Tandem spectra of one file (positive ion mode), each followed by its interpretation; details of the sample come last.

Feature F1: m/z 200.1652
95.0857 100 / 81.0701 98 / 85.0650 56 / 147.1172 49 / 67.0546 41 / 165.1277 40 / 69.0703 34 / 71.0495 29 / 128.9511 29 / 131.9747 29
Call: Ion formula C11H22NO2+; adduct and structure open. Retention 3.3 min.
Peak assignments: 165.1277 C11H17O+ loss of H2O + NH3; 147.1172 C11H15+ loss of 2 H2O + NH3; 95.0857 C7H11+; 85.0650 C5H9O+; 81.0701 C6H9+; 71.0495 C4H7O+; 69.0703 C5H9+; 67.0546 C5H7+

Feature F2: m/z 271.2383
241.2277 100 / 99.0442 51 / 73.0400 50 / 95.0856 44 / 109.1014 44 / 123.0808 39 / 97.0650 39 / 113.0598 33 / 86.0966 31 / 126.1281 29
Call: C15H31N2O2+ fits the precursor and fragments; [M+H]+ of C15H30N2O2. Structure not assigned. Retention 3.6 min.
Peak assignments: 241.2277 C14H29N2O+ loss of CH2O; 126.1281 C8H16N+; 123.0808 C8H11O+; 113.0598 C6H9O2+; 109.1014 C8H13+; 99.0442 C5H7O2+; 97.0650 C6H9O+; 95.0856 C7H11+; 86.0966 C5H12N+; 73.0400 C2H5N2O+

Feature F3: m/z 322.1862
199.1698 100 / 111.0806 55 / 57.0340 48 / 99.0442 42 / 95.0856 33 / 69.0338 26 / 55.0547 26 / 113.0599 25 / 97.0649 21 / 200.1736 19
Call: C14H28NO7+; most likely C14H24O7 as [M+NH4]+. No structure assigned. Retention 3.7 min.
Peak assignments: 199.1698 C12H23O2+; 113.0599 C6H9O2+; 111.0806 C7H11O+; 99.0442 C5H7O2+; 97.0649 C6H9O+; 95.0856 C7H11+; 69.0338 C4H5O+; 57.0340 C3H5O+; 55.0547 C4H7+

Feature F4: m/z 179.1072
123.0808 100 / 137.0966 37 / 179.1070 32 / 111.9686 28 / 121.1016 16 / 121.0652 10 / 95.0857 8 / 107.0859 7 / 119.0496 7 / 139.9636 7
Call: Ion formula C11H15O2+; adduct and structure open. Retention 3.5 min.
Peak assignments: 179.1070 C11H15O2+ precursor; 137.0966 C9H13O+ loss of C2H2O; 123.0808 C8H11O+ loss of C3H4O; 121.1016 C9H13+ loss of C2H2O2; 121.0652 C8H9O+ loss of C3H6O; 119.0496 C8H7O+ loss of C3H8O; 107.0859 C8H11+ loss of C3H4O2; 95.0857 C7H11+ loss of C4H4O2

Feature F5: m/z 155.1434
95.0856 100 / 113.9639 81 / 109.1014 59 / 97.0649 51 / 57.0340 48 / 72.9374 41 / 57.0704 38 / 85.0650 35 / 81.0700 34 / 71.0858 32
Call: C10H19O+; most likely C10H18O as [M+H]+. No structure assigned. Retention 3.2 min.
Peak assignments: 109.1014 C8H13+ loss of C2H6O; 97.0649 C6H9O+ loss of C4H10; 95.0856 C7H11+ loss of C3H8O; 85.0650 C5H9O+ loss of C5H10; 81.0700 C6H9+ loss of C4H10O; 71.0858 C5H11+ loss of C5H8O; 57.0704 C4H9+ loss of C6H10O; 57.0340 C3H5O+ loss of C7H14

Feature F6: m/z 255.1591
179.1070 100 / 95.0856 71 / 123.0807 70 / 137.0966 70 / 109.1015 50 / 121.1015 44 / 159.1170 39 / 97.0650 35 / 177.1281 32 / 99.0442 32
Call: Ion formula C14H23O4+; adduct and structure open. Retention 3.5 min.
Peak assignments: 179.1070 C11H15O2+ loss of C3H8O2; 177.1281 C12H17O+ loss of C2H6O3; 159.1170 C12H15+ loss of C2H8O4; 137.0966 C9H13O+; 123.0807 C8H11O+; 121.1015 C9H13+; 109.1015 C8H13+; 99.0442 C5H7O2+; 97.0650 C6H9O+; 95.0856 C7H11+

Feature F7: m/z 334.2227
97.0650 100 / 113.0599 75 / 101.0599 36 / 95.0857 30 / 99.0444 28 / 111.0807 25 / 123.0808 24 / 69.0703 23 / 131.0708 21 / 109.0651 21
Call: Ion formula C16H32NO6+; adduct and structure open. Retention 3.3 min.
Peak assignments: 131.0708 C6H11O3+; 123.0808 C8H11O+; 113.0599 C6H9O2+; 111.0807 C7H11O+; 109.0651 C7H9O+; 101.0599 C5H9O2+; 99.0444 C5H7O2+; 97.0650 C6H9O+; 95.0857 C7H11+; 69.0703 C5H9+

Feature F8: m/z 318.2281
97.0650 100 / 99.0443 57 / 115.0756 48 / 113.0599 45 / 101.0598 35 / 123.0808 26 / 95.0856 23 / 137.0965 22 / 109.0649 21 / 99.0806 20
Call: Tentative composition C16H32NO5+. Retention 3.0 min.
Peak assignments: 137.0965 C9H13O+; 123.0808 C8H11O+; 115.0756 C6H11O2+; 113.0599 C6H9O2+; 109.0649 C7H9O+; 101.0598 C5H9O2+; 99.0806 C6H11O+; 99.0443 C5H7O2+; 97.0650 C6H9O+; 95.0856 C7H11+

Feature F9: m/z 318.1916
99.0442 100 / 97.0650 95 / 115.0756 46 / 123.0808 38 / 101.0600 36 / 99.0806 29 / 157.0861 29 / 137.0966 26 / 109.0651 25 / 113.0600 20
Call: Ion formula C15H28NO6+; adduct and structure open. Retention 3.3 min.
Peak assignments: 157.0861 C8H13O3+; 137.0966 C9H13O+; 123.0808 C8H11O+; 115.0756 C6H11O2+; 113.0600 C6H9O2+; 109.0651 C7H9O+; 101.0600 C5H9O2+; 99.0806 C6H11O+; 99.0442 C5H7O2+; 97.0650 C6H9O+

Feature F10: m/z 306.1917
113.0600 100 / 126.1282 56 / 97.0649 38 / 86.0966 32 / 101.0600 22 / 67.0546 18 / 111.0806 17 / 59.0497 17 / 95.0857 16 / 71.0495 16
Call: Ion formula C14H28NO6+; adduct and structure open. Retention 3.4 min.
Peak assignments: 113.0600 C6H9O2+; 111.0806 C7H11O+; 101.0600 C5H9O2+; 97.0649 C6H9O+; 95.0857 C7H11+; 71.0495 C4H7O+; 67.0546 C5H7+; 59.0497 C3H7O+

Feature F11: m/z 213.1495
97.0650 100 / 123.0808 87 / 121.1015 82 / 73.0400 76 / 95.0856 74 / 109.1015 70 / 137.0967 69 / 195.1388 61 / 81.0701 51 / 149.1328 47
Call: C12H21O3+; most likely C12H20O3 as [M+H]+. No structure assigned. Retention 3.3 min.
Peak assignments: 195.1388 C12H19O2+ loss of H2O; 149.1328 C11H17+ loss of CH2O2 + H2O; 137.0967 C9H13O+ loss of C3H8O2; 123.0808 C8H11O+ loss of C4H10O2; 121.1015 C9H13+ loss of C3H8O3; 109.1015 C8H13+; 97.0650 C6H9O+; 95.0856 C7H11+; 81.0701 C6H9+

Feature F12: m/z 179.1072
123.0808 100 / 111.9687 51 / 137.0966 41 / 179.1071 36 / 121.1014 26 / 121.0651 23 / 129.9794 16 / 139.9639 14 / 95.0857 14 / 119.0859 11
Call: Ion formula C11H15O2+; adduct and structure open. Retention 3.1 min.
Peak assignments: 179.1071 C11H15O2+ precursor; 137.0966 C9H13O+ loss of C2H2O; 123.0808 C8H11O+ loss of C3H4O; 121.1014 C9H13+ loss of C2H2O2; 121.0651 C8H9O+ loss of C3H6O; 119.0859 C9H11+ loss of C2H4O2; 95.0857 C7H11+ loss of C4H4O2

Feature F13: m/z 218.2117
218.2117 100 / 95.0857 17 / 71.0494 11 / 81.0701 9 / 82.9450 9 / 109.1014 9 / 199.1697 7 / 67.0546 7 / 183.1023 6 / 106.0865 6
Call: Ion formula C12H28NO2+; adduct and structure open. Retention 2.8 min.
Peak assignments: 218.2117 C12H28NO2+ precursor; 109.1014 C8H13+; 95.0857 C7H11+; 81.0701 C6H9+; 71.0494 C4H7O+; 67.0546 C5H7+

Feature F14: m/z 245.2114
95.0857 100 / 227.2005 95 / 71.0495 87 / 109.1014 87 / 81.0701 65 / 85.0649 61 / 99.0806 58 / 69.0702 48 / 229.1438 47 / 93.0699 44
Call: Ion C14H29O3+; neutral C14H28O3, RDBE 1; structure open. Retention 3.5 min.
Peak assignments: 227.2005 C14H27O2+ loss of H2O; 109.1014 C8H13+; 99.0806 C6H11O+; 95.0857 C7H11+; 93.0699 C7H9+; 85.0649 C5H9O+; 81.0701 C6H9+; 71.0495 C4H7O+; 69.0702 C5H9+

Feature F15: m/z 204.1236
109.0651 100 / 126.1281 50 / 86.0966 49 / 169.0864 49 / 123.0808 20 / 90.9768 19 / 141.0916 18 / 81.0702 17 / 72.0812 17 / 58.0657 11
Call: Ion formula C9H18NO4+; adduct and structure open. Retention 2.3 min.
Peak assignments: 169.0864 C9H13O3+ loss of H2O + NH3; 141.0916 C8H13O2+ loss of CH5NO2; 123.0808 C8H11O+ loss of CH7NO3; 109.0651 C7H9O+ loss of C2H9NO3; 81.0702 C6H9+

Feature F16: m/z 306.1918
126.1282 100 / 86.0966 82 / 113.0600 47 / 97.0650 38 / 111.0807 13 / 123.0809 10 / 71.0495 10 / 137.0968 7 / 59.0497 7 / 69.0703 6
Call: Ion formula C14H28NO6+; adduct and structure open. Retention 3.0 min.
Peak assignments: 137.0968 C9H13O+; 123.0809 C8H11O+; 113.0600 C6H9O2+; 111.0807 C7H11O+; 97.0650 C6H9O+; 71.0495 C4H7O+; 69.0703 C5H9+; 59.0497 C3H7O+

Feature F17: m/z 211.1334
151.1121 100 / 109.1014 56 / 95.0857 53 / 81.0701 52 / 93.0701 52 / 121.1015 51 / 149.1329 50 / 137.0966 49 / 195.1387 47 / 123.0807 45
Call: Ion formula C12H19O3+; adduct and structure open. Retention 3.3 min.
Peak assignments: 151.1121 C10H15O+ loss of C2H4O2; 149.1329 C11H17+ loss of CH2O3; 137.0966 C9H13O+ loss of C3H6O2; 123.0807 C8H11O+ loss of C4H8O2; 121.1015 C9H13+ loss of C3H6O3; 109.1014 C8H13+; 95.0857 C7H11+; 93.0701 C7H9+; 81.0701 C6H9+

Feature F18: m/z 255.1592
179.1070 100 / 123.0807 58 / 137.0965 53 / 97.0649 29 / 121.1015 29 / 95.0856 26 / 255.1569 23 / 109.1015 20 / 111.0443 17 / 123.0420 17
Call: Ion formula C14H23O4+; adduct and structure open. Retention 2.9 min.
Peak assignments: 255.1569 C14H23O4+ precursor; 179.1070 C11H15O2+ loss of C3H8O2; 137.0965 C9H13O+; 123.0807 C8H11O+; 121.1015 C9H13+; 111.0443 C6H7O2+; 109.1015 C8H13+; 97.0649 C6H9O+; 95.0856 C7H11+

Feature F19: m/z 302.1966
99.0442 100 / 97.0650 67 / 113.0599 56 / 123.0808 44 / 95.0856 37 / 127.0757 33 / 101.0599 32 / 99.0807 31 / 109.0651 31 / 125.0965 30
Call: Ion formula C15H28NO5+; adduct and structure open. Retention 3.6 min.
Peak assignments: 127.0757 C7H11O2+; 125.0965 C8H13O+; 123.0808 C8H11O+; 113.0599 C6H9O2+; 109.0651 C7H9O+; 101.0599 C5H9O2+; 99.0807 C6H11O+; 99.0442 C5H7O2+; 97.0650 C6H9O+; 95.0856 C7H11+

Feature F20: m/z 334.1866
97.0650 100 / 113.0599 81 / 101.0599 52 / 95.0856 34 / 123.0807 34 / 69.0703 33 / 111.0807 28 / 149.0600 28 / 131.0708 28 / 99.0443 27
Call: Ion formula C15H28NO7+; adduct and structure open. Retention 3.5 min.
Peak assignments: 149.0600 C9H9O2+; 131.0708 C6H11O3+; 123.0807 C8H11O+; 113.0599 C6H9O2+; 111.0807 C7H11O+; 101.0599 C5H9O2+; 99.0443 C5H7O2+; 97.0650 C6H9O+; 95.0856 C7H11+; 69.0703 C5H9+

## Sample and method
Run details: blank injection
MassIVE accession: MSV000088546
